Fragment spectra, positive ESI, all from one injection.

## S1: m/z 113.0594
113.0594 -> 100.00 C6H9O2+ precursor
97.0647 -> 2.26
96.0806 -> 8.63
96.0077 -> 1.77
95.0489 -> 3.08 C6H7O+ loss of H2O
79.0541 -> 6.12
72.9370 -> 2.87
71.0491 -> 2.13
70.0367 -> 1.70
70.0287 -> 3.80
69.0698 -> 4.03 C5H9+ loss of CO2
69.0334 -> 59.08 C4H5O+ loss of C2H4O
68.0494 -> 3.24
67.0542 -> 3.51 C5H7+ loss of CH2O2
What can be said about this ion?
The ion is C6H9O2+. It comes off at 3.7 min.
Candidates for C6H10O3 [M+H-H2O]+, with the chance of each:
  (Hydroxyethyl)methacrylate, C=C(C)C(=O)OCCO: 0.39
  none of these: 0.61

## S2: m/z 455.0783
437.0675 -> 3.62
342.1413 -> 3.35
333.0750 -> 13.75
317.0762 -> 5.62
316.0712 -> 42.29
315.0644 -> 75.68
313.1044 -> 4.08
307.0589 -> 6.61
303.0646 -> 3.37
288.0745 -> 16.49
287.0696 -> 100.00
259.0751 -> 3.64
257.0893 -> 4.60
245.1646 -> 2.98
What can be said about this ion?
No annotation. It comes off at 3.7 min.

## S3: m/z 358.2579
358.2578 -> 100.00 C19H36NO5+ precursor
259.1727 -> 6.83
258.1694 -> 76.66 C13H24NO4+
218.1382 -> 18.14 C10H20NO4+
201.1117 -> 10.57 C10H17O4+
184.1693 -> 3.07
145.0492 -> 5.04 C6H9O4+
144.0652 -> 3.07 C6H10NO3+
123.1164 -> 3.33 C9H15+
102.0911 -> 3.74 C5H12NO+
101.0231 -> 10.55 C4H5O3+
85.0646 -> 5.14 C5H9O+
84.0806 -> 3.75 C5H10N+
81.0697 -> 2.16
What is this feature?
Ion C19H36NO5+, likely [M+H]+ of C19H35NO5; structure open. It comes off at 3.7 min.
Candidates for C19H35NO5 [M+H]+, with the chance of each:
  CCCCOC(=O)CCC(=O)OCCN1C(C)(C)CC(O)CC1(C)C (in silico): 0.20
  CC(C)COC(=O)CCC(=O)OCCN1C(C)(C)CC(O)CC1(C)C (in silico): 0.03
  none of these: 0.77

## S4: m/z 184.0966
184.0964 -> 100.00 C9H14NO3+ precursor
167.1062 -> 21.11
167.0699 -> 24.72 C9H11O3+ loss of NH3
166.0857 -> 9.91 C9H12NO2+ loss of H2O
149.0957 -> 7.43
139.0750 -> 38.13 C8H11O2+ loss of CH3NO
125.0594 -> 32.06 C7H9O2+ loss of C2H5NO
123.1165 -> 9.79
121.1009 -> 27.93
100.0755 -> 7.26 C5H10NO+ loss of C4H4O2
93.0697 -> 7.44 C7H9+ loss of C2H5NO3
81.0697 -> 28.34 C6H9+
72.0807 -> 12.39 C4H10N+
67.0542 -> 7.37 C5H7+
What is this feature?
Ion C9H14NO3+, likely [M+H]+ of C9H13NO3; structure open. It comes off at 3.8 min.
Candidates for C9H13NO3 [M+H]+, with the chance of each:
  3-Aipta, CC(=O)C1=C(O)C(C(C)C)NC1=O: 0.20
  none of these: 0.80

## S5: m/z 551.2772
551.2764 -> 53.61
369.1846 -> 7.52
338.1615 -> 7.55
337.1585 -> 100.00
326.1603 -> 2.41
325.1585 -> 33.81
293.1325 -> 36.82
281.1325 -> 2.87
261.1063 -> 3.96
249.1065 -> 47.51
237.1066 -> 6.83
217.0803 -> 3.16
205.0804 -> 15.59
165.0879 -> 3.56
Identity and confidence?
Unassigned. It comes off at 3.8 min.

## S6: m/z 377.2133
301.1615 -> 2.06 C11H21N6O4+ loss of C3H8O2
283.1506 -> 29.00 C11H19N6O3+ loss of C3H10O3
269.1350 -> 22.16
253.1402 -> 4.82
239.1245 -> 14.01
208.1017 -> 4.52
207.0984 -> 94.78 C8H11N6O+
178.0920 -> 4.95
177.0879 -> 100.00 C7H9N6+
163.0722 -> 42.11 C6H7N6+
What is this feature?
C14H28N6O6, [M+H]+, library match (level 2). SMILES COCN(CO)c1nc(N(COC)COC)nc(N(COC)COC)n1. It comes off at 3.8 min.

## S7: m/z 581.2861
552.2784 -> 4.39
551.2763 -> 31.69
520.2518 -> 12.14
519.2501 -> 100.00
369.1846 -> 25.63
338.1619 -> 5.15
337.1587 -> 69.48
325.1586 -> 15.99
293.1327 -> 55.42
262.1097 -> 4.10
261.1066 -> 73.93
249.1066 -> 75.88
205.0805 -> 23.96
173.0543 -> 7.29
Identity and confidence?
Unknown. It comes off at 3.9 min.

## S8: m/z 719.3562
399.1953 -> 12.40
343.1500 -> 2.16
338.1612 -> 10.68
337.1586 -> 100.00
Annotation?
Unassigned. It comes off at 3.9 min.

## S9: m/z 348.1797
348.1797 -> 100.00 C19H26NO5+ precursor
330.1695 -> 45.34 C19H24NO4+ loss of H2O
329.2102 -> 11.21
189.1634 -> 10.93 C14H21+
182.0444 -> 78.56 C8H8NO4+
163.0723 -> 7.84
154.0494 -> 8.29 C7H8NO3+
147.1165 -> 5.80 C11H15+
140.0339 -> 7.36 C6H6NO3+
133.1009 -> 9.30 C10H13+
123.0437 -> 7.87 C7H7O2+
121.1009 -> 6.32 C9H13+
112.0391 -> 7.17 C5H6NO2+
107.0853 -> 8.20 C8H11+
Best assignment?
Ion C19H26NO5+, likely [M+H]+ of C19H25NO5; structure open. It comes off at 3.9 min.

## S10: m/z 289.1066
289.1066 -> 8.07 C16H17O5+ precursor
271.0960 -> 3.90
243.1011 -> 4.35 C15H15O3+ loss of CH2O2
205.0491 -> 4.14 C11H9O4+ loss of C5H8O
195.0284 -> 2.71
193.0492 -> 3.28
167.0335 -> 10.78 C8H7O4+
122.0678 -> 4.51
121.0645 -> 100.00 C8H9O+
103.0540 -> 4.06 C8H7+
97.0646 -> 3.24
95.0489 -> 2.48
93.0697 -> 35.47 C7H9+
91.0540 -> 6.48 C7H7+
Best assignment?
The ion is C16H17O5+. It comes off at 3.9 min.

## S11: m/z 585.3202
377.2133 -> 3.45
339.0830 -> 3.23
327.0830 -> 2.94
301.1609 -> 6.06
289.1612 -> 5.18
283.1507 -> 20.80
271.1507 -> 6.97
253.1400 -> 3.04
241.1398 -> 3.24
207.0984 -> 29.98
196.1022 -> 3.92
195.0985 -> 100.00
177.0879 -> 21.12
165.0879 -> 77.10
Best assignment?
Unknown. It comes off at 3.9 min.

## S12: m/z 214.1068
214.1092 -> 17.87 C10H16NO4+ precursor
198.0670 -> 2.20
196.0964 -> 5.19 C10H14NO3+ loss of H2O
173.0994 -> 3.43
172.0964 -> 100.00 C8H14NO3+ loss of C2H2O
155.0701 -> 2.31
154.0857 -> 2.73
140.0338 -> 2.45
129.0907 -> 2.40
95.0853 -> 2.45
86.0962 -> 5.92 C5H12N+
85.0646 -> 7.45 C5H9O+
81.0697 -> 2.68
57.0701 -> 12.02 C4H9+
What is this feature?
The ion is C10H16NO4+. It comes off at 3.9 min.

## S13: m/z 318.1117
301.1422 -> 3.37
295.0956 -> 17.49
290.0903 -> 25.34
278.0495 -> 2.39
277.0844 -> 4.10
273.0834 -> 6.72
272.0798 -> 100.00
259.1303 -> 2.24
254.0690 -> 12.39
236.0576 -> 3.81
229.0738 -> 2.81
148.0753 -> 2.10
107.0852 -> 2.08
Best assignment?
Unassigned. It comes off at 3.9 min.

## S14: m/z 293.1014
276.0941 -> 12.33
275.0908 -> 41.24 C15H15O5+ loss of H2O
258.0836 -> 30.57
257.0802 -> 100.00 C15H13O4+ loss of 2 H2O
239.0695 -> 7.39 C15H11O3+ loss of 3 H2O
231.1012 -> 5.49 C14H15O3+ loss of CH2O3
230.0887 -> 6.35
229.0854 -> 24.40 C14H13O3+ loss of CH2O2 + H2O
213.0905 -> 7.24 C14H13O2+ loss of CH4O4
211.0751 -> 4.53 C14H11O2+ loss of CH6O4
201.0906 -> 8.19 C13H13O2+ loss of C2H4O4
163.0862 -> 7.95
153.1018 -> 13.31
129.0543 -> 20.19 C6H9O3+
What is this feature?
[M+H]+ of C15H16O6: Altenuene, COc1cc(O)c2c(c1)C1=CC(O)C(O)CC1(C)OC2=O. It comes off at 3.9 min.
Candidates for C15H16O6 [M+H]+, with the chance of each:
  Altenuene, COc1cc(O)c2c(c1)C1=CC(O)C(O)CC1(C)OC2=O: 0.90
  none of these: 0.10

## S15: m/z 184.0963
184.0964 -> 100.00 C9H14NO3+ precursor
167.1062 -> 18.02
167.0699 -> 23.36 C9H11O3+ loss of NH3
166.0858 -> 9.99 C9H12NO2+ loss of H2O
149.0957 -> 6.59
142.0494 -> 7.06 C6H8NO3+ loss of C3H6
139.0750 -> 38.67 C8H11O2+ loss of CH3NO
125.0594 -> 30.83 C7H9O2+ loss of C2H5NO
123.1165 -> 8.59
121.1009 -> 27.20
93.0697 -> 6.77 C7H9+ loss of C2H5NO3
81.0697 -> 23.85 C6H9+
72.0807 -> 7.27 C4H10N+
67.0542 -> 6.67 C5H7+
Which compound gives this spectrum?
Ion C9H14NO3+, likely [M+H]+ of C9H13NO3; structure open. It comes off at 4.0 min.
Candidates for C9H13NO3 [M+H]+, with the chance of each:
  3-Aipta, CC(=O)C1=C(O)C(C(C)C)NC1=O: 0.20
  none of these: 0.80

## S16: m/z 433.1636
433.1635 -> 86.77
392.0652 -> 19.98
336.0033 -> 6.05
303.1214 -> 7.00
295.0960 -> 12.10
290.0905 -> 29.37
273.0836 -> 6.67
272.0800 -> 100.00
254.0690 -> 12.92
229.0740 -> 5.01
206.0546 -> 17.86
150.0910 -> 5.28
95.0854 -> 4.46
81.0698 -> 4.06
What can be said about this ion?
Unassigned. It comes off at 4.0 min.

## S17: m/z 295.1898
295.1886 -> 5.63 C17H27O4+ precursor
258.0837 -> 3.42
147.1165 -> 13.32 C11H15+
130.0577 -> 2.96
129.0543 -> 100.00 C6H9O3+
111.0438 -> 11.58 C6H7O2+
105.0696 -> 4.23 C8H9+
85.0646 -> 3.83
73.0647 -> 2.72
What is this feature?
Ion C17H27O4+, likely [M+H]+ of C17H26O4; structure open. It comes off at 4.0 min.

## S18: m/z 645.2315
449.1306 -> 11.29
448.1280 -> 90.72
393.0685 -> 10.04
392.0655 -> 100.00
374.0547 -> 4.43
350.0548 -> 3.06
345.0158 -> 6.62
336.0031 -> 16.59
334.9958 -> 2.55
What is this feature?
Not annotated. It comes off at 4.0 min.

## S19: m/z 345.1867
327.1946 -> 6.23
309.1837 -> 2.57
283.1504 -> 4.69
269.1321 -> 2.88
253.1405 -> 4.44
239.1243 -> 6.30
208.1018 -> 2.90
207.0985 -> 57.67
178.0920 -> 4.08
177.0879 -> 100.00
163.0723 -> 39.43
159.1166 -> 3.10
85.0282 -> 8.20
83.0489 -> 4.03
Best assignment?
Not annotated. It comes off at 4.0 min.

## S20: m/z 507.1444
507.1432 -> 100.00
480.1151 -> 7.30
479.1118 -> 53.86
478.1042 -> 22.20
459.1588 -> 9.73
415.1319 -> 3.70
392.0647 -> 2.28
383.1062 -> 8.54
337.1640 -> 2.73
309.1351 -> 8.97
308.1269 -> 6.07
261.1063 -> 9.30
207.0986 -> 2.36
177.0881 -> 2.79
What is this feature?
Unknown. It comes off at 4.0 min.

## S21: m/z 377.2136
359.1455 -> 31.45
337.1582 -> 5.37
301.1602 -> 5.59
283.1508 -> 25.29 C11H19N6O3+ loss of C3H10O3
275.1250 -> 5.75
272.0801 -> 7.12
269.1352 -> 20.85
253.1404 -> 5.94
239.1245 -> 19.09
208.1018 -> 11.08
207.0985 -> 98.24 C8H11N6O+
178.0921 -> 8.61
177.0880 -> 100.00 C7H9N6+
163.0723 -> 52.29 C6H7N6+
Which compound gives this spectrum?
C14H28N6O6, [M+H]+, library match (level 2). SMILES c1(N(COC)COC)nc(N(CO)COC)nc(N(COC)COC)n1 Stereochemistry is not determined. It comes off at 4.0 min.

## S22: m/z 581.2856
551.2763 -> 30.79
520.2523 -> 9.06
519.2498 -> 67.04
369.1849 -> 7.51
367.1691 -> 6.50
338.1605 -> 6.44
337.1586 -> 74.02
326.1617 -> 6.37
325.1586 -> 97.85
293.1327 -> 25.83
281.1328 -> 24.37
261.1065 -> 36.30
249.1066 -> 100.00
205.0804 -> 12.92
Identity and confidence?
Not annotated. It comes off at 4.0 min.

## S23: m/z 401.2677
401.2687 -> 69.25 C25H37O4+ precursor
383.2573 -> 57.58 C25H35O3+ loss of H2O
330.1080 -> 54.44
329.0987 -> 75.24
149.1322 -> 50.00 C11H17+
135.1166 -> 45.82 C10H15+
133.1009 -> 57.71 C10H13+
121.1010 -> 60.59 C9H13+
119.0853 -> 53.79 C9H11+
109.1010 -> 55.12 C8H13+
107.0853 -> 87.86 C8H11+
95.0854 -> 100.00 C7H11+
93.0697 -> 78.42 C7H9+
81.0698 -> 72.22 C6H9+
Which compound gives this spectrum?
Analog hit: terpestacin | CC1=CCC2(C)C(=O)C(=O)C(=C(C)CO)C2CCC(C)C(O)CCC(C)=CCC1 | [M+H]+ | delta -2.0157 | -H2. Formula C25H36O4, [M+H]+. The scaffold is a hypothesis. It comes off at 4.0 min.

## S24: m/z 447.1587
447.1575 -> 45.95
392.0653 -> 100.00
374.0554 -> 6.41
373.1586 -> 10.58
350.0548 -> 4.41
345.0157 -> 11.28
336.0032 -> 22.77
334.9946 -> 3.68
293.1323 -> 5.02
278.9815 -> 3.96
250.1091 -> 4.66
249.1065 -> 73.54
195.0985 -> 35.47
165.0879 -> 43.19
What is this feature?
Unassigned. It comes off at 4.1 min.

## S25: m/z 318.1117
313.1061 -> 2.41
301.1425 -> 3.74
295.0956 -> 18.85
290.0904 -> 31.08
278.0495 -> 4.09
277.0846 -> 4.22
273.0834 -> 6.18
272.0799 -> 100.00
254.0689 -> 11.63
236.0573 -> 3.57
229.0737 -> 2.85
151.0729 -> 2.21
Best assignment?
Unassigned. It comes off at 4.1 min.

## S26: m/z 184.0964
184.0964 -> 100.00 C9H14NO3+ precursor
167.1062 -> 17.72
167.0699 -> 22.49 C9H11O3+ loss of NH3
166.0857 -> 9.70 C9H12NO2+ loss of H2O
157.0855 -> 5.43 C8H13O3+ loss of HCN
149.0957 -> 6.60
139.0751 -> 36.62 C8H11O2+ loss of CH3NO
125.0594 -> 28.76 C7H9O2+ loss of C2H5NO
123.1165 -> 8.81
123.0801 -> 5.09 C8H11O+ loss of CH3NO2
121.1009 -> 26.42
93.0697 -> 5.67 C7H9+ loss of C2H5NO3
81.0697 -> 23.46 C6H9+
67.0542 -> 6.34 C5H7+
Identity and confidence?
Ion C9H14NO3+, likely [M+H]+ of C9H13NO3; structure open. It comes off at 4.1 min.
Candidates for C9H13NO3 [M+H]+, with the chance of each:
  3-Aipta, CC(=O)C1=C(O)C(C(C)C)NC1=O: 0.20
  none of these: 0.80

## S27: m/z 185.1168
185.1168 -> 86.18 C10H17O3+ precursor
167.1062 -> 69.04 C10H15O2+ loss of H2O
167.0699 -> 14.94
149.0957 -> 25.22 C10H13O+ loss of 2 H2O
139.0751 -> 26.17 C8H11O2+ loss of C2H6O
125.0594 -> 30.00 C7H9O2+ loss of C3H8O
123.1165 -> 31.98 C9H15+ loss of CH2O3
121.1009 -> 100.00 C9H13+ loss of CH2O2 + H2O
102.0911 -> 16.17
102.0548 -> 14.05
93.0697 -> 18.82 C7H9+ loss of C3H8O3
81.0697 -> 91.36 C6H9+
67.0542 -> 23.19 C5H7+
57.0700 -> 18.21 C4H9+
Which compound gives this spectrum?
Ion C10H17O3+, likely [M+H]+ of C10H16O3; structure open. It comes off at 4.2 min.

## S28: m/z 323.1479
291.1219 -> 12.84 C16H19O5+ loss of CH4O
195.0285 -> 66.21 C9H7O5+
193.0493 -> 16.77 C10H9O4+
169.0492 -> 33.69 C8H9O4+
167.0336 -> 76.81 C8H7O4+
155.1063 -> 41.67 C9H15O2+
123.0802 -> 83.15 C8H11O+
123.0438 -> 49.73 C7H7O2+
113.0959 -> 20.31 C7H13O+
99.0803 -> 28.47 C6H11O+
95.0854 -> 85.94 C7H11+
81.0697 -> 100.00 C6H9+
71.0491 -> 22.47 C4H7O+
55.0544 -> 12.26 C4H7+
Which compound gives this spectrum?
The ion is C17H23O6+. It comes off at 4.2 min.

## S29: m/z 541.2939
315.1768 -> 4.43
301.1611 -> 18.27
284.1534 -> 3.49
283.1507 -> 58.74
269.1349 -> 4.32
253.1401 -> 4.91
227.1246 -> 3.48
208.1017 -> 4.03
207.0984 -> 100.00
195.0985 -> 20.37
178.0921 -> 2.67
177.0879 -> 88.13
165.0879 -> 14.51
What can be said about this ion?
Unassigned. It comes off at 4.2 min.

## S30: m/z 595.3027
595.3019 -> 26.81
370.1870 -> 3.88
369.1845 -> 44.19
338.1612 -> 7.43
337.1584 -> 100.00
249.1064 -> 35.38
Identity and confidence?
No annotation. It comes off at 4.2 min.

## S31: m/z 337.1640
292.1253 -> 9.87
291.1220 -> 100.00 C16H19O5+ loss of C2H6O
273.1116 -> 49.02 C16H17O4+ loss of C2H8O2
263.1271 -> 9.04 C15H19O4+ loss of C3H6O2
245.1167 -> 37.60 C15H17O3+ loss of C3H8O3
231.1010 -> 20.09 C14H15O3+
215.0698 -> 10.27
213.0905 -> 15.75
205.0491 -> 20.50 C11H9O4+
203.1062 -> 13.65 C13H15O2+
203.0336 -> 8.45
123.0802 -> 10.65 C8H11O+
99.0802 -> 8.86 C6H11O+
81.0697 -> 17.17 C6H9+
Identity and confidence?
Ion C18H25O6+, likely [M+H]+ of C18H24O6; structure open. It comes off at 4.2 min.

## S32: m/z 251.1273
251.1268 -> 39.77 C14H19O4+ precursor
233.1168 -> 5.87 C14H17O3+ loss of H2O
209.1164 -> 6.72 C12H17O3+ loss of C2H2O
197.0805 -> 74.41 C10H13O4+ loss of C4H6
191.1063 -> 5.07 C12H15O2+ loss of C2H4O2
189.0373 -> 7.59
180.0733 -> 6.00
179.0699 -> 100.00 C10H11O3+ loss of C4H8O
153.0906 -> 9.56 C9H13O2+ loss of C5H6O2
151.0387 -> 39.14 C8H7O3+
139.0387 -> 43.85 C7H7O3+
99.0439 -> 14.26 C5H7O2+
83.0490 -> 16.55 C5H7O+
57.0337 -> 11.80 C3H5O+
What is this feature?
The ion is C14H19O4+. It comes off at 4.2 min.

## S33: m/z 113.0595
113.0594 -> 100.00 C6H9O2+ precursor
97.0647 -> 1.89
96.0806 -> 8.92
96.0077 -> 2.11
95.0491 -> 2.03
81.0698 -> 1.95
79.0541 -> 6.02
71.0491 -> 3.14 C4H7O+ loss of C2H2O
70.0370 -> 1.46
70.0286 -> 2.77
69.0698 -> 4.73 C5H9+ loss of CO2
69.0334 -> 60.16 C4H5O+ loss of C2H4O
68.0495 -> 2.73
67.0543 -> 3.44 C5H7+ loss of CH2O2
Which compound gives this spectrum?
The ion is C6H9O2+. It comes off at 4.3 min.
Candidates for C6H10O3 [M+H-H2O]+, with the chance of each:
  (Hydroxyethyl)methacrylate, C=C(C)C(=O)OCCO: 0.39
  none of these: 0.61

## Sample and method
Sample origin: Alternaria
MS platform: Q Exactive
Preparation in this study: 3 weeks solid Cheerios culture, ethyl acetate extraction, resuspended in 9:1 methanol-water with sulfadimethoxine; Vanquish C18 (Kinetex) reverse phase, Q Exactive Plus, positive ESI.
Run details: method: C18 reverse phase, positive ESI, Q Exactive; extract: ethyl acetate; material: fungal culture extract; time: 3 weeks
Data set: Chemical and Genetic Fungal Diversity
